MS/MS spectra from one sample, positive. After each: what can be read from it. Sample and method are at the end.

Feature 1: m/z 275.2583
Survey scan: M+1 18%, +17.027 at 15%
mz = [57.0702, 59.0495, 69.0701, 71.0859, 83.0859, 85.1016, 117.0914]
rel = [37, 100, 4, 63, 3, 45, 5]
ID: C16H35O3+; most likely C16H34O3 as [M+H]+. No structure assigned. (p = 0.99). Retention 11.7 min. Collision energy 35.
Possible structures for C16H34O3 [M+H]+ (probability): 1-(1-decoxypropan-2-yloxy)propan-2-ol, CCCCCCCCCCOCC(C)OCC(C)O 0.11; CC(C)CCCC(C)CCOCC(C)OCC(C)O (in silico) 0.08; none of these 0.81
Fragment ions: 117.0914 C6H13O2+; 85.1016 C6H13+; 71.0859 C5H11+; 69.0701 C5H9+; 59.0495 C3H7O+; 57.0702 C4H9+

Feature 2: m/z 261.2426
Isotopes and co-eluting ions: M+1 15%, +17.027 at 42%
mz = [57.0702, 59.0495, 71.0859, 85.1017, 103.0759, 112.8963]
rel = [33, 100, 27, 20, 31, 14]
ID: C15H33O3+; most likely C15H32O3 as [M+H]+. No structure assigned. Class: Organooxygen compounds. (p = 0.97). Retention 11.7 min. Collision energy 35.
Possible structures for C15H32O3 [M+H]+ (probability): 1-[2-(2-methoxyethoxy)ethoxy]decane, CCCCCCCCCCOCCOCCOC 0.45; none of these 0.55
Fragment ions: 103.0759 C5H11O2+; 85.1017 C6H13+; 71.0859 C5H11+; 59.0495 C3H7O+; 57.0702 C4H9+

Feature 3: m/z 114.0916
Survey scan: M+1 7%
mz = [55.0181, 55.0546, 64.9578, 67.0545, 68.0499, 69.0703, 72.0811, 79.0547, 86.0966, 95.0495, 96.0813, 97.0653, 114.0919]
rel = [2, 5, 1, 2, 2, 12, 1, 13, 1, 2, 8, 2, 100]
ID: The ion is C6H12NO+. (p = 1.00). Retention 11.8 min. Collision energy 35.
Fragment ions: 114.0919 C6H12NO+ precursor; 97.0653 C6H9O+; 96.0813 C6H10N+; 86.0966 C5H12N+; 79.0547 C6H7+; 72.0811 C4H10N+; 69.0703 C5H9+; 68.0499 C4H6N+; 67.0545 C5H7+; 55.0546 C4H7+; 55.0181 C3H3O+

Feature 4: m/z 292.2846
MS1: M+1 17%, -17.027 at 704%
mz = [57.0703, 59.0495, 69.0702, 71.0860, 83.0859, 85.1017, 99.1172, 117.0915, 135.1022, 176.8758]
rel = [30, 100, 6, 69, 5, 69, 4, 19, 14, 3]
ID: C16H38NO3+; most likely C16H34O3 as [M+NH4]+. No structure assigned. (p = 0.95). Retention 11.7 min. Collision energy 35.
Fragment ions: 135.1022 C6H15O3+; 117.0915 C6H13O2+; 85.1017 C6H13+; 83.0859 C6H11+; 71.0860 C5H11+; 69.0702 C5H9+; 59.0495 C3H7O+; 57.0703 C4H9+

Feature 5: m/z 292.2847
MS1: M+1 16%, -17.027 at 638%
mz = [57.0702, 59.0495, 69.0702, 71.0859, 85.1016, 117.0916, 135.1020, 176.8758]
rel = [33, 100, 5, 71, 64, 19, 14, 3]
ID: C16H38NO3+; most likely C16H34O3 as [M+NH4]+. No structure assigned. (p = 0.95). Retention 11.6 min. Collision energy 35.
Fragment ions: 135.1020 C6H15O3+; 117.0916 C6H13O2+; 85.1016 C6H13+; 71.0859 C5H11+; 69.0702 C5H9+; 59.0495 C3H7O+; 57.0702 C4H9+

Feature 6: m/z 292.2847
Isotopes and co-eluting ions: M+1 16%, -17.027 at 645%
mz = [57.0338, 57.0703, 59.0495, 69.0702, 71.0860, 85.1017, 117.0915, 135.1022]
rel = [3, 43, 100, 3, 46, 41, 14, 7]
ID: C16H38NO3+; most likely C16H34O3 as [M+NH4]+. No structure assigned. (p = 0.95). Retention 11.9 min. Collision energy 35.
Fragment ions: 135.1022 C6H15O3+; 117.0915 C6H13O2+; 85.1017 C6H13+; 71.0860 C5H11+; 59.0495 C3H7O+; 57.0703 C4H9+

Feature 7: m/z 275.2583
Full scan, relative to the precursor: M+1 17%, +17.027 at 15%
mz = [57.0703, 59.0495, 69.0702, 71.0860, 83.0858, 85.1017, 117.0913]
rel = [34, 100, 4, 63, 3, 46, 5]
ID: C16H35O3+; most likely C16H34O3 as [M+H]+. No structure assigned. (p = 0.99). Retention 11.6 min. Collision energy 35.
Possible structures for C16H34O3 [M+H]+ (probability): 1-(1-decoxypropan-2-yloxy)propan-2-ol, CCCCCCCCCCOCC(C)OCC(C)O 0.11; CC(C)CCCC(C)CCOCC(C)OCC(C)O (in silico) 0.08; none of these 0.81
Fragment ions: 117.0913 C6H13O2+; 85.1017 C6H13+; 71.0860 C5H11+; 59.0495 C3H7O+; 57.0703 C4H9+

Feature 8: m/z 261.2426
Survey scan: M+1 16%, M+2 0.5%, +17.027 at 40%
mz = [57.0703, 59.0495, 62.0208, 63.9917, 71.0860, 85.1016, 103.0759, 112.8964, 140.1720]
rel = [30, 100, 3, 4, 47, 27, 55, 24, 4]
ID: C15H33O3+; most likely C15H32O3 as [M+H]+. No structure assigned. Class: Organooxygen compounds. (p = 0.97). Retention 11.6 min. Collision energy 35.
Possible structures for C15H32O3 [M+H]+ (probability): 1-[2-(2-methoxyethoxy)ethoxy]decane, CCCCCCCCCCOCCOCCOC 0.45; none of these 0.55
Fragment ions: 103.0759 C5H11O2+; 85.1016 C6H13+; 71.0860 C5H11+; 59.0495 C3H7O+; 57.0703 C4H9+

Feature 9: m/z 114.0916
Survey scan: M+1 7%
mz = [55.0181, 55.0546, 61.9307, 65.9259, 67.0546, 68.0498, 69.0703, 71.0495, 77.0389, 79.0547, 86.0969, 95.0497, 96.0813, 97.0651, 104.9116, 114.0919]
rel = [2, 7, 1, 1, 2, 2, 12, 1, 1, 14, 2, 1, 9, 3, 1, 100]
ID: The ion is C6H12NO+. (p = 1.00). Retention 11.9 min. Collision energy 35.
Fragment ions: 114.0919 C6H12NO+ precursor; 97.0651 C6H9O+; 96.0813 C6H10N+; 86.0969 C5H12N+; 79.0547 C6H7+; 71.0495 C4H7O+; 69.0703 C5H9+; 68.0498 C4H6N+; 67.0546 C5H7+; 55.0546 C4H7+; 55.0181 C3H3O+

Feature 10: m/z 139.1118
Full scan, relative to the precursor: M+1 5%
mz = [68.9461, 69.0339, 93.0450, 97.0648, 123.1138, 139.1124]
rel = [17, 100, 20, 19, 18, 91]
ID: The ion is C9H15O+. (p = 1.00). Retention 11.8 min. Collision energy 35.
Fragment ions: 139.1124 C9H15O+ precursor; 97.0648 C6H9O+; 69.0339 C4H5O+

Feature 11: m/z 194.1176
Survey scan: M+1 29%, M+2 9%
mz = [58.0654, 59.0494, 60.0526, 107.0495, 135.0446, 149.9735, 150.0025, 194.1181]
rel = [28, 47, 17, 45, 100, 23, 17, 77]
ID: The ion is C11H16NO2+. (p = 1.00). Retention 11.7 min. Collision energy 35.
Fragment ions: 194.1181 C11H16NO2+ precursor; 135.0446 C8H7O2+; 107.0495 C7H7O+; 59.0494 C3H7O+; 58.0654 C3H8N+

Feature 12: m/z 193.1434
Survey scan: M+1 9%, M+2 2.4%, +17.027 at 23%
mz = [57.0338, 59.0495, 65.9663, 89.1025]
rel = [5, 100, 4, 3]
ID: The ion is C9H21O4+. (p = 0.98). Retention 11.7 min. Collision energy 35.
Possible structures for C9H20O4 [M+H]+ (probability): 2-[2-(2-hydroxypropoxy)propoxy]propan-1-ol, CC(O)COC(C)COC(C)CO 0.30; CC(CO)OCCCOCCCO (in silico) 0.03; none of these 0.67
Fragment ions: 59.0495 C3H7O+; 57.0338 C3H5O+

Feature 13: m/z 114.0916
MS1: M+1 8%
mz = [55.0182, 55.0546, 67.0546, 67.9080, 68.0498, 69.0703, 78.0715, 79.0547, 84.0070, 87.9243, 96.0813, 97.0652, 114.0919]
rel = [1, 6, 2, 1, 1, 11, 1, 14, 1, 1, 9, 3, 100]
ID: The ion is C6H12NO+. (p = 1.00). Retention 11.6 min. Collision energy 35.
Fragment ions: 114.0919 C6H12NO+ precursor; 97.0652 C6H9O+; 96.0813 C6H10N+; 79.0547 C6H7+; 69.0703 C5H9+; 68.0498 C4H6N+; 67.0546 C5H7+; 55.0546 C4H7+; 55.0182 C3H3O+

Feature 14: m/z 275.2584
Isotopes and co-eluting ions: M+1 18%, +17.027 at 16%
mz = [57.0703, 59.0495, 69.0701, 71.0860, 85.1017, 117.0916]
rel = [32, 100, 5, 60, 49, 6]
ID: C16H35O3+; most likely C16H34O3 as [M+H]+. No structure assigned. (p = 0.99). Retention 11.8 min. Collision energy 35.
Possible structures for C16H34O3 [M+H]+ (probability): 1-(1-decoxypropan-2-yloxy)propan-2-ol, CCCCCCCCCCOCC(C)OCC(C)O 0.11; CC(C)CCCC(C)CCOCC(C)OCC(C)O (in silico) 0.08; none of these 0.81
Fragment ions: 117.0916 C6H13O2+; 85.1017 C6H13+; 71.0860 C5H11+; 69.0701 C5H9+; 59.0495 C3H7O+; 57.0703 C4H9+

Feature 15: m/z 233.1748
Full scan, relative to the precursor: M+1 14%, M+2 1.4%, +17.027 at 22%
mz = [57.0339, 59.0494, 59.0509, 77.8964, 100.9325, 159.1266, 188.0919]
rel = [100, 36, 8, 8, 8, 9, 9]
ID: The ion is C12H25O4+. (p = 0.99). Retention 11.9 min. Collision energy 35.
Possible structures (probability): C=CCOCC(C)OCC(C)OCC(C)O as [M+H]+ 0.15; Tetrapropylene glycol, CC(O)COC(C)COC(C)COC(C)CO as [M+H-H2O]+ 0.05; none of these 0.80
Fragment ions: 59.0494 C3H7O+; 57.0339 C3H5O+

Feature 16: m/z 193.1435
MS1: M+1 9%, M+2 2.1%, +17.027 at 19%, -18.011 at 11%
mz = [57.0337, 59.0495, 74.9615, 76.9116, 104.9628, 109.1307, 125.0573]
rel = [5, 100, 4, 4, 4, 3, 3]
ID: The ion is C9H21O4+. (p = 0.93). Retention 11.7 min. Collision energy 35.
Possible structures for C9H20O4 [M+H]+ (probability): 2-[2-(2-hydroxypropoxy)propoxy]propan-1-ol, CC(O)COC(C)COC(C)CO 0.26; 3-[3-(3-hydroxypropoxy)propoxy]propan-1-ol, OCCCOCCCOCCCO 0.11; CC(CO)OCCCOCCCO (in silico) 0.04; none of these 0.59
Fragment ions: 59.0495 C3H7O+; 57.0337 C3H5O+

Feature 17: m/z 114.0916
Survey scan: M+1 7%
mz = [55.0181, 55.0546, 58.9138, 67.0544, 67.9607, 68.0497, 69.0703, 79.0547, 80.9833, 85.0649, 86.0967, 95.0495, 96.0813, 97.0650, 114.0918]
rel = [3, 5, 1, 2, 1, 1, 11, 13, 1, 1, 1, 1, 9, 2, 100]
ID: The ion is C6H12NO+. (p = 1.00). Retention 11.7 min. Collision energy 35.
Fragment ions: 114.0918 C6H12NO+ precursor; 97.0650 C6H9O+; 96.0813 C6H10N+; 86.0967 C5H12N+; 85.0649 C5H9O+; 79.0547 C6H7+; 69.0703 C5H9+; 68.0497 C4H6N+; 67.0544 C5H7+; 55.0546 C4H7+; 55.0181 C3H3O+

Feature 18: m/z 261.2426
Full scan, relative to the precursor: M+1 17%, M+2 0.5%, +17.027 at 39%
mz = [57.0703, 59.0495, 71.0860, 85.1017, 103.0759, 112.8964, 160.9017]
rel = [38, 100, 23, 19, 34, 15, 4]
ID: C15H33O3+; most likely C15H32O3 as [M+H]+. No structure assigned. Class: Organooxygen compounds. (p = 0.97). Retention 11.8 min. Collision energy 35.
Possible structures for C15H32O3 [M+H]+ (probability): 1-[2-(2-methoxyethoxy)ethoxy]decane, CCCCCCCCCCOCCOCCOC 0.45; none of these 0.55
Fragment ions: 103.0759 C5H11O2+; 85.1017 C6H13+; 71.0860 C5H11+; 59.0495 C3H7O+; 57.0703 C4H9+

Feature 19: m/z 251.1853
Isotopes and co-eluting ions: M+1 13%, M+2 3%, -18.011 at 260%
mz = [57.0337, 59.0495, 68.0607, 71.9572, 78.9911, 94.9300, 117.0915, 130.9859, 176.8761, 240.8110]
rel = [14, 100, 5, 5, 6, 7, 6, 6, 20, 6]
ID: The ion is C12H27O5+. This ion alone may not settle the call. (p = 0.96). Retention 11.7 min. Collision energy 35.
Fragment ions: 117.0915 C6H13O2+; 59.0495 C3H7O+; 57.0337 C3H5O+

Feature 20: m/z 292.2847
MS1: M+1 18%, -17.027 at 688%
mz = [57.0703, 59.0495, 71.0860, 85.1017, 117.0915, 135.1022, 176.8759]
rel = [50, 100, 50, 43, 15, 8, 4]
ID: C16H38NO3+; most likely C16H34O3 as [M+NH4]+. No structure assigned. (p = 0.95). Retention 11.8 min. Collision energy 35.
Fragment ions: 135.1022 C6H15O3+; 117.0915 C6H13O2+; 85.1017 C6H13+; 71.0860 C5H11+; 59.0495 C3H7O+; 57.0703 C4H9+

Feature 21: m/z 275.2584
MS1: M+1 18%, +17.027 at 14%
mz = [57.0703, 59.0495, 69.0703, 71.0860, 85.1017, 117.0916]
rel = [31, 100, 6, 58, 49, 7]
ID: C16H35O3+; most likely C16H34O3 as [M+H]+. No structure assigned. (p = 0.99). Retention 11.9 min. Collision energy 35.
Possible structures for C16H34O3 [M+H]+ (probability): 1-(1-decoxypropan-2-yloxy)propan-2-ol, CCCCCCCCCCOCC(C)OCC(C)O 0.11; CC(C)CCCC(C)CCOCC(C)OCC(C)O (in silico) 0.08; none of these 0.81
Fragment ions: 117.0916 C6H13O2+; 85.1017 C6H13+; 71.0860 C5H11+; 69.0703 C5H9+; 59.0495 C3H7O+; 57.0703 C4H9+

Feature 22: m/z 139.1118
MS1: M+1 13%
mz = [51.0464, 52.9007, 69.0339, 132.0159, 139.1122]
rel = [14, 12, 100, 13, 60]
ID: The ion is C9H15O+. (p = 0.98). Retention 11.9 min. Collision energy 35.
Possible structures for C9H14O [M+H]+ (probability): Isophorone, CC1=CC(=O)CC(C)(C)C1 0.08; 3,4,5-trimethylcyclohex-2-en-1-one, CC1=CC(=O)CC(C)C1C 0.06; Nona-2,5-dien-4-one, CC=CC(=O)C=CCCC 0.05; 2-pentylfuran, CCCCCc1ccco1 0.04; 6-methylocta-2,5-dien-4-one, CC=CC(=O)C=C(C)CC 0.03; none of these 0.74
Fragment ions: 139.1122 C9H15O+ precursor; 69.0339 C4H5O+

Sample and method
Sample origin: Vibrio cholerae
MS platform: Thermo Fusion Orbitrap
This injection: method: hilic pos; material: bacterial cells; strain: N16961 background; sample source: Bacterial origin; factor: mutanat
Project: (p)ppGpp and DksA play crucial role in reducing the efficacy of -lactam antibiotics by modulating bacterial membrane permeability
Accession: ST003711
